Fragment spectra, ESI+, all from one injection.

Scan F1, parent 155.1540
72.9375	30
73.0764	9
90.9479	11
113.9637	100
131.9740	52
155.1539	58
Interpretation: No confident match or formula. Retention time: 3.1 min.

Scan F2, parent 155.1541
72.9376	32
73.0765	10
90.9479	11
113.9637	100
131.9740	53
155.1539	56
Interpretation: No confident match or formula. Retention time: 3.3 min.

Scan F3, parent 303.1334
113.9636	2
195.0913	11	C13H11N2+ (C3H8O4 lost)
217.9895	3
285.1227	49	C16H17N2O3+ (H2O lost)
303.1331	100	C16H19N2O4+ (precursor)
Interpretation: The ion is C16H19N2O4+. Confidence 0.99. Retention time: 4.1 min.
Ranked candidates for C16H18N2O4 [M+H]+: Aspergillspin B, OCC(O)C(O)CC(O)c1nccc2c1[nH]c1ccccc12 (0.39); something else (0.61)

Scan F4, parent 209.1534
55.0549	22	C4H7+ (C9H14O2 lost)
83.0495	31	C5H7O+ (C8H14O lost)
83.0858	33	C6H11+ (C7H10O2 lost)
107.0856	14	C8H11+ (C5H10O2 lost)
109.1012	15	C8H13+ (C5H8O2 lost)
121.1011	27	C9H13+ (C4H8O2 lost)
125.0960	11	C8H13O+ (C5H8O lost)
151.1114	70	C10H15O+ (C3H6O lost)
167.1427	100	C11H19O+ (C2H2O lost)
209.1532	72	C13H21O2+ (precursor)
Interpretation: The ion is C13H21O2+. Confidence 1.00. Retention time: 4.5 min.

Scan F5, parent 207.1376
85.0287	23	C4H5O2+ (C9H14 lost)
105.0698	7	C8H9+ (C5H10O2 lost)
119.0854	8	C9H11+ (C4H8O2 lost)
123.1168	26	C9H15+ (C4H4O2 lost)
145.1010	8	C11H13+ (C2H6O2 lost)
147.1165	32	C11H15+ (C2H4O2 lost)
149.0958	10	C10H13O+ (C3H6O lost)
175.0387	13
189.1268	26	C13H17O+ (H2O lost)
207.1375	100	C13H19O2+ (precursor)
Interpretation: The ion is C13H19O2+. Confidence 1.00. Retention time: 5.2 min.

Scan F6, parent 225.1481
85.0287	67	C4H5O2+ (C9H16O lost)
99.0442	74	C5H7O2+ (C8H14O lost)
109.0649	21	C7H9O+ (C6H12O2 lost)
123.0803	26	C8H11O+ (C5H10O2 lost)
123.1167	100	C9H15+ (C4H6O3 lost)
149.0956	25	C10H13O+ (C3H8O2 lost)
167.1062	48	C10H15O2+ (C3H6O lost)
183.1375	53	C11H19O2+ (C2H2O lost)
207.1374	50	C13H19O2+ (H2O lost)
225.1486	46	C13H21O3+ (precursor)
Interpretation: The ion is C13H21O3+. Confidence 1.00. Retention time: 5.3 min.

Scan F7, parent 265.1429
135.0801	33	C9H11O+ (C6H10O3 lost)
165.0908	20	C10H13O2+ (C5H8O2 lost)
175.0748	30	C11H11O2+ (C4H10O2 lost)
187.1111	26	C13H15O+ (C2H6O3 lost)
201.1267	20	C14H17O+ (CH2O2 + H2O lost)
203.1060	42	C13H15O2+ (C2H6O2 lost)
217.1221	24	C14H17O2+ (CH4O2 lost)
229.1218	23	C15H17O2+ (2 H2O lost)
247.1320	57	C15H19O3+ (H2O lost)
265.1425	100	C15H21O4+ (precursor)
Interpretation: The ion is C15H21O4+. Confidence 1.00. Retention time: 5.3 min.

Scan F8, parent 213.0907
91.0544	13	C7H7+ (C7H6O2 lost)
119.0490	100	C8H7O+ (C6H6O lost)
185.0708	5
195.0800	6	C14H11O+ (H2O lost)
213.0906	50	C14H13O2+ (precursor)
Interpretation: The ion is C14H13O2+. Likely class: Stilbenes. Confidence 1.00. Retention time: 6.1 min.

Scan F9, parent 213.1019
91.0546	4	C7H7+ (C6H6N2O lost)
119.0491	29	C8H7O+ (C5H6N2 lost)
167.0706	5
185.0712	4	C11H9N2O+ (C2H4 lost)
195.0910	73	C13H11N2+ (H2O lost)
213.1025	100	C13H13N2O+ (precursor)
Interpretation: C13H13N2O+; most likely C13H12N2O as [M+H]+. No structure assigned. Confidence 0.91. Retention time: 6.3 min.

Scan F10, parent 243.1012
91.0546	7	C7H7+ (C8H8O3 lost)
119.0491	53	C8H7O+ (C7H8O2 lost)
121.0647	8	C8H9O+ (C7H6O2 lost)
123.0441	7	C7H7O2+ (C8H8O lost)
149.0593	19	C9H9O2+ (C6H6O lost)
165.0693	8	C13H9+ (C2H6O3 lost)
183.0801	74	C13H11O+ (C2H4O2 lost)
197.0961	8	C14H13O+ (CH2O2 lost)
211.0749	100	C14H11O2+ (CH4O lost)
243.1008	99	C15H15O3+ (precursor)
Interpretation: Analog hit: Rhapontigenin | COc1ccc(C=Cc2cc(O)cc(O)c2)cc1O | [M+H]+ | delta -15.9949 | -O. (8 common, 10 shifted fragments) So [M+H]+ of C15H14O3. The scaffold is a hypothesis. Retention time: 6.4 min.

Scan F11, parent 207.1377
85.0651	24	C5H9O+ (C8H10O lost)
95.0857	88	C7H11+ (C6H8O2 lost)
113.0597	20	C6H9O2+ (C7H10 lost)
123.0804	100	C8H11O+ (C5H8O lost)
147.1166	18	C11H15+ (C2H4O2 lost)
149.0958	51	C10H13O+ (C3H6O lost)
161.1321	28	C12H17+ (CH2O2 lost)
165.1270	22	C11H17O+ (C2H2O lost)
189.1270	38	C13H17O+ (H2O lost)
207.1375	86	C13H19O2+ (precursor)
Interpretation: The ion is C13H19O2+. Confidence 1.00. Retention time: 6.4 min.

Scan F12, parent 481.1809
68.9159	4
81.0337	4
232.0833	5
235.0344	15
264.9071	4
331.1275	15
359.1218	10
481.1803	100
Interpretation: Unknown. Retention time: 6.5 min.

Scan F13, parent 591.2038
67.9589	9
113.0211	4	C3H6NaO3+
185.0419	3	C6H10NaO5+
201.0368	8	C6H10NaO6+
203.0520	17	C6H12NaO6+
232.0698	15	C11H13NaO4+•
233.0779	6	C11H14NaO4+
265.3070	2
381.1259	4
591.2030	100	C27H36NaO13+ (precursor)
Interpretation: C27H36NaO13+; most likely C27H36O13 as [M+Na]+. No structure assigned. Confidence 0.92. Retention time: 6.5 min.
Ranked candidates for C27H36O13 [M+Na]+: Guaiacylglycerol beta-sinapyl ether 7-O-glucoside, COc1cc(C(OC2OC(CO)C(O)C(O)C2O)C(CO)Oc2c(OC)cc(C=CCO)cc2OC)ccc1O (0.46); COc1cc(C=CCO)ccc1OC(CO)C(OC1OC(CO)C(O)C(O)C1O)c1cc(OC)c(O)c(OC)c1 (0.13); Citrusin B, COc1cc(C(O)C(CO)Oc2c(OC)cc(C=CCO)cc2OC)ccc1OC1OC(CO)C(O)C(O)C1O (0.06); something else (0.35)

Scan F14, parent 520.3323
87.0441	8	C4H7O2+
89.0600	100	C4H9O2+
133.0857	68	C6H13O3+
177.1118	19	C8H17O4+
503.3049	93	C22H47O12+ (NH3 lost)
520.3314	47	C22H50NO12+ (precursor)
Interpretation: Tentative: undecaethylene glycol (C22H46O12, [M+NH4]+), OCCOCCOCCOCCOCCOCCOCCOCCOCCOCCOCCO, or a close isomer. (Organic oxygen compounds / Organooxygen compounds). Retention time: 6.5 min.

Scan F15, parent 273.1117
121.0644	4	C8H9O+ (C8H8O3 lost)
149.0594	58	C9H9O2+ (C7H8O2 lost)
151.0750	25	C9H11O2+ (C7H6O2 lost)
181.0641	14	C13H9O+ (C3H8O3 lost)
195.0800	5	C14H11O+ (C2H6O3 lost)
209.0588	11	C14H9O2+ (C2H8O2 lost)
213.0905	41	C14H13O2+ (C2H4O2 lost)
223.0745	4	C15H11O2+ (CH6O2 lost)
241.0852	76	C15H13O3+ (CH4O lost)
273.1113	100	C16H17O4+ (precursor)
Interpretation: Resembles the [M+H]+ spectrum of Rhapontigenin (COc1ccc(C=Cc2cc(O)cc(O)c2)cc1O, m/z 259.0965); the precursor differs by +CH2. (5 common, 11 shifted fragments) So [M+H]+ of C16H16O4. The scaffold is a hypothesis. Retention time: 6.6 min.

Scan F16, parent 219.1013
131.0853	5	C10H11+ (C3H4O3 lost)
157.0647	4	C11H9O+ (C2H6O2 lost)
159.0801	10	C11H11O+ (C2H4O2 lost)
169.0642	3	C12H9O+ (CH6O2 lost)
174.0671	7	C11H10O2+•
175.0750	3	C11H11O2+ (C2H4O lost)
189.0906	42	C12H13O2+ (CH2O lost)
191.1063	5	C12H15O2+ (CO lost)
201.0906	17	C13H13O2+ (H2O lost)
219.1011	100	C13H15O3+ (precursor)
Interpretation: The ion is C13H15O3+. Confidence 1.00. Retention time: 6.7 min.

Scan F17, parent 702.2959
137.0590	9	C8H9O2+
151.0749	8	C9H11O2+
163.0750	62	C10H11O2+
177.0907	56	C11H13O2+
221.1167	59	C13H17O3+
287.1258	12
313.1415	13
331.1532	100	C19H23O5+
343.1533	25	C20H23O5+
345.1690	22	C20H25O5+
Interpretation: C32H48NO16+; most likely C32H44O16 as [M+NH4]+. No structure assigned. Likely class: 2-arylbenzofuran flavonoids. Confidence 0.98. Retention time: 6.7 min.

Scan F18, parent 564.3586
87.0445	10	C4H7O2+
89.0600	100	C4H9O2+ (*CCOCCO)
133.0857	69	C6H13O3+ (*CCOCCOCCO)
177.1118	20	C8H17O4+ (*CCOCCOCCOCCO)
221.1384	5	C10H21O5+ (*CCOCCOCCOCCOCCO)
283.1742	4
547.3306	35	C24H51O13+ (NH3 lost)
564.3571	25	C24H54NO13+ (precursor)
Interpretation: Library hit: dodecaethylene glycol; C24H50O13; [M+NH4]+; OCCOCCOCCOCCOCCOCCOCCOCCOCCOCCOCCOCCO. Class: Organooxygen compounds. Retention time: 6.8 min.

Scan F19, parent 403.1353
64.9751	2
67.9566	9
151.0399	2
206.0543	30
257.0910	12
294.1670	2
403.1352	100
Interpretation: No confident match or formula. Retention time: 6.9 min.

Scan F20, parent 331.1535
137.0595	39	C8H9O2+ (C11H14O3 lost)
151.0751	100	C9H11O2+ (C10H12O3 lost)
163.0749	20	C10H11O2+ (C9H12O3 lost)
189.0907	39	C12H13O2+ (C7H10O3 lost)
227.1058	19	C15H15O2+ (C4H8O3 lost)
255.1010	35	C16H15O3+ (C3H8O2 lost)
285.1115	28	C17H17O4+ (C2H6O lost)
287.1271	86	C17H19O4+ (C2H4O lost)
313.1429	46	C19H21O4+ (H2O lost)
331.1522	40	C19H23O5+ (precursor)
Interpretation: The ion is C19H23O5+. Confidence 1.00. Retention time: 7.0 min.
Ranked candidates for C19H22O5 [M+H]+: Tetrahydrosappanone A Trimethyl Ether, COc1ccc2c(c1)OCC(Cc1ccc(OC)c(OC)c1)C2O (0.08); COc1cc(C2Cc3cc(CCCO)cc(OC)c3O2)ccc1O (in silico) (0.07); Fragransol B, COc1cc(C2Oc3c(OC)cc(CCO)cc3C2C)ccc1O (0.04); something else (0.81)

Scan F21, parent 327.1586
89.0601	6
98.9844	6
131.0491	6	C9H7O+ (C11H16O3 lost)
133.0645	49	C9H9O+ (C11H14O3 lost)
137.0595	100	C8H9O2+ (C12H14O2 lost)
151.0751	18	C9H11O2+ (C11H12O2 lost)
163.0750	95	C10H11O2+ (C10H12O2 lost)
263.1062	10	C18H15O2+ (C2H8O2 lost)
295.1320	47	C19H19O3+ (CH4O lost)
327.1593	97	C20H23O4+ (precursor)
Interpretation: The ion is C20H23O4+. Confidence 1.00. Retention time: 7.0 min.
Ranked candidates: Secoisolariciresinol, COc1cc(CC(CO)C(CO)Cc2ccc(O)c(OC)c2)ccc1O as [M+H-2H2O]+ (0.30); COc1ccc2c(c1)CC(C1COc3ccc(OC)cc3C1)CO2 as [M+H]+ (0.03); something else (0.67)

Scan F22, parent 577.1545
179.0697	14	C10H11O3+
180.0784	28	C10H12O3+•
205.0483	17	C11H9O4+
207.0279	18	C10H7O5+
207.0646	19	C11H11O4+
223.0595	66	C11H11O5+
224.0673	41	C11H12O5+•
239.0549	19	C11H11O6+
367.0794	58
385.0907	100	C20H17O8+ (C7H12O6 lost)
Interpretation: C27H29O14+; most likely C27H28O14 as [M+H]+. No structure assigned. Likely class: Organooxygen compounds. Confidence 0.93. Retention time: 7.1 min.

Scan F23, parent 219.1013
131.0853	4	C10H11+ (C3H4O3 lost)
157.0646	4	C11H9O+ (C2H6O2 lost)
159.0800	10	C11H11O+ (C2H4O2 lost)
169.0641	3	C12H9O+ (CH6O2 lost)
174.0671	7	C11H10O2+•
175.0749	4	C11H11O2+ (C2H4O lost)
189.0906	43	C12H13O2+ (CH2O lost)
191.1060	5	C12H15O2+ (CO lost)
201.0906	17	C13H13O2+ (H2O lost)
219.1011	100	C13H15O3+ (precursor)
Interpretation: The ion is C13H15O3+. Confidence 1.00. Retention time: 7.1 min.

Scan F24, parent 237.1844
71.0496	60	C4H7O+ (C11H18O lost)
81.0702	24	C6H9+ (C9H16O2 lost)
95.0494	22	C6H7O+ (C9H18O lost)
109.1011	20	C8H13+ (C7H12O2 lost)
127.1115	80	C8H15O+ (C7H10O lost)
133.1009	40	C10H13+ (C5H12O2 lost)
145.1010	23
151.1114	100	C10H15O+ (C5H10O lost)
155.1063	35	C9H15O2+ (C6H10 lost)
237.1842	25	C15H25O2+ (precursor)
Interpretation: The ion is C15H25O2+. Confidence 1.00. Retention time: 7.2 min.

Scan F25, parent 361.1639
163.0750	13	C10H11O2+ (C10H14O4 lost)
167.0699	28	C9H11O3+ (C11H14O3 lost)
181.0856	62	C10H13O3+ (C10H12O3 lost)
189.0906	54	C12H13O2+ (C8H12O4 lost)
207.1011	23	C12H15O3+ (C8H10O3 lost)
285.1113	22	C17H17O4+ (C3H8O2 lost)
315.1219	15	C18H19O5+ (C2H6O lost)
317.1375	24	C18H21O5+ (C2H4O lost)
343.1528	26	C20H23O5+ (H2O lost)
361.1639	100	C20H25O6+ (precursor)
Interpretation: The ion is C20H25O6+. Confidence 1.00. Retention time: 7.3 min.

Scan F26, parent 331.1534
137.0594	33	C8H9O2+ (C11H14O3 lost)
151.0750	100	C9H11O2+ (C10H12O3 lost)
163.0750	16	C10H11O2+ (C9H12O3 lost)
189.0906	34	C12H13O2+ (C7H10O3 lost)
227.1061	18	C15H15O2+ (C4H8O3 lost)
255.1008	30	C16H15O3+ (C3H8O2 lost)
285.1114	27	C17H17O4+ (C2H6O lost)
287.1270	69	C17H19O4+ (C2H4O lost)
313.1425	45	C19H21O4+ (H2O lost)
331.1530	77	C19H23O5+ (precursor)
Interpretation: The ion is C19H23O5+. Confidence 1.00. Retention time: 7.4 min.

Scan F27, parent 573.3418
85.0284	11	C4H5O2+
251.1788	100	C19H23+
253.1945	5	C19H25+
335.2355	7
393.2769	21
411.2883	41	C27H39O3+ (C6H10O5 lost)
Interpretation: The ion is C33H49O8+. Confidence 0.98. Retention time: 7.4 min.

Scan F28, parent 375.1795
167.0696	10	C9H11O3+
177.0906	100	C11H13O2+ (C10H14O4 lost)
193.0855	75	C11H13O3+ (C10H14O3 lost)
195.1013	12	C11H15O3+ (C10H12O3 lost)
221.1167	41	C13H17O3+ (C8H10O3 lost)
Interpretation: C21H27O6+; most likely C21H26O6 as [M+H]+. No structure assigned. Confidence 0.79. Retention time: 7.4 min.
Ranked candidates for C21H26O6 [M+H]+: Hexahydrocurcumin, COc1cc(CCC(=O)CC(O)CCc2ccc(O)c(OC)c2)ccc1O (0.05); CC=Cc1cc(OC)c(O)c(C(CO)Cc2cc(OC)c(O)c(OC)c2)c1 (0.04); COc1cc(C2Oc3c(OC)cc(CCCO)cc3C2C)cc(OC)c1O (in silico) (0.04); something else (0.87)

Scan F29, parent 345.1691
137.0594	35	C8H9O2+
151.0750	4	C9H11O2+ (C11H14O3 lost)
163.0751	66	C10H11O2+ (C10H14O3 lost)
165.0541	7	C9H9O3+ (C11H16O2 lost)
177.0907	100	C11H13O2+ (C9H12O3 lost)
195.1011	16	C11H15O3+ (C9H10O2 lost)
221.1166	32	C13H17O3+ (C7H8O2 lost)
Interpretation: The ion is C20H25O5+. Confidence 1.00. Retention time: 7.5 min.

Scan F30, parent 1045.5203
85.0287	49	C4H5O2+
129.0544	31	C6H9O3+
213.1633	24	C16H21+
253.1943	11	C19H25+
393.2784	15	C27H37O2+
411.2884	37	C27H39O3+
429.2991	13	C27H41O4+
865.4556	74	C45H69O16+ (C6H12O6 lost)
883.4657	64	C45H71O17+ (C6H10O5 lost)
1045.5187	100	C51H81O22+ (precursor)
Interpretation: The ion is C51H81O22+. Likely class: Steroids and steroid derivatives. Confidence 1.00. Retention time: 7.6 min.

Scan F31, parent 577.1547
179.0698	12	C10H11O3+
180.0776	20	C10H12O3+•
187.0389	38	C11H7O3+
205.0486	18	C11H9O4+
206.0573	14	C11H10O4+•
207.0648	10	C11H11O4+
223.0598	9	C11H11O5+
341.1011	53	C19H17O6+
367.0807	100	C20H15O7+
385.0908	89	C20H17O8+ (C7H12O6 lost)
Interpretation: C27H29O14+; most likely C27H28O14 as [M+H]+. No structure assigned. Likely class: Organooxygen compounds. Confidence 0.93. Retention time: 7.6 min.

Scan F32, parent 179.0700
55.0185	15	C3H3O+ (C7H8O2 lost)
105.0700	5	C8H9+ (C2H2O3 lost)
119.0491	9	C8H7O+ (C2H4O2 lost)
133.0646	10	C9H9O+ (CH2O2 lost)
147.0438	75	C9H7O2+ coumaroyl acylium
155.9744	8
161.0594	49	C10H9O2+ (H2O lost)
179.0700	100	C10H11O3+ (precursor)
Interpretation: [M+H]+ of Coniferyl aldehyde (C10H10O3); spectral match. COc1cc(C=CC=O)ccc1O No standard was run, so an isomer is possible. Compound class: Benzenoids > Phenols. Retention time: 7.6 min.

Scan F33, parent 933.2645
68.9148	5
97.0287	12	C5H5O2+
167.0337	18	C8H7O4+
207.0647	50	C11H11O4+
275.0905	6	C15H15O5+
287.0542	100	C15H11O6+
321.0952	15
449.1080	5	C21H21O11+
Interpretation: The ion is C43H49O23+. Likely class: Flavonoids. Confidence 0.98. Retention time: 7.7 min.

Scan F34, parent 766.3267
153.0540	5	C8H9O3+
313.1067	5	C18H17O5+
327.1227	18	C19H19O5+
359.1031	5
359.1480	100	C20H23O6+
371.1454	6
389.1584	27	C21H25O7+
Interpretation: C37H52NO16+; most likely C37H48O16 as [M+NH4]+. No structure assigned. Likely class: 2-arylbenzofuran flavonoids. Confidence 0.96. Retention time: 7.7 min.

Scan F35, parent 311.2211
81.0702	20	C6H9+
97.1014	23	C7H13+
107.0854	29	C8H11+
115.0756	20	C6H11O2+ (C12H20O2 lost)
125.0960	35	C8H13O+ (C10H18O3 lost)
189.1118	49	C9H17O4+ (C9H14 lost)
257.1890	20	C18H25O+ (3 H2O lost)
275.1999	89	C18H27O2+ (2 H2O lost)
293.2106	100	C18H29O3+ (H2O lost)
311.2187	48	C18H31O4+ (precursor)
Interpretation: The ion is C18H31O4+. Likely class: Fatty Acyls. Confidence 1.00. Retention time: 7.7 min.

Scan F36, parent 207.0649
115.9640	10
119.0491	26	C8H7O+ (C3H4O3 lost)
147.0438	34	C9H7O2+ (C2H4O2 lost)
147.1164	6
161.1320	6
175.0387	100	C10H7O3+ (CH4O lost)
179.0698	6	C10H11O3+ (CO lost)
189.1268	6
192.0412	6
207.0647	83	C11H11O4+ (precursor)
Interpretation: The ion is C11H11O4+. Likely class: Cinnamic acids and derivatives. Confidence 1.00. Retention time: 7.7 min.

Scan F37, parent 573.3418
85.0287	8	C4H5O2+
145.0491	5	C6H9O4+
251.1788	100	C19H23+
333.0784	47
335.0946	15
335.2372	7	C24H31O+
393.2778	26	C27H37O2+ (C6H12O6 lost)
411.2881	48	C27H39O3+ (C6H10O5 lost)
411.3376	4
Interpretation: The ion is C33H49O8+. Confidence 0.98. Retention time: 7.7 min.

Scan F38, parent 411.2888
251.1787	100	C19H23+ (C8H16O3 lost)
335.2372	4	C24H31O+ (C3H8O2 lost)
393.2782	35	C27H37O2+ (H2O lost)
411.2884	34	C27H39O3+ (precursor)
Interpretation: The ion is C27H39O3+. Likely class: Steroids and steroid derivatives. Confidence 0.98. Retention time: 7.7 min.

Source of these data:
Source: Solanum argenteum
Acquired on: Q Exactive Plus
Study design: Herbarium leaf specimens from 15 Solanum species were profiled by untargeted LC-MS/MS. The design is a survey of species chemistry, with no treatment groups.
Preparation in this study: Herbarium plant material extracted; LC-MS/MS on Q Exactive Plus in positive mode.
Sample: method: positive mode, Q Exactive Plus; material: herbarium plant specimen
Data set: RFA Herbarium Solanum samples 2018
Tags: Solanum, Herbarium
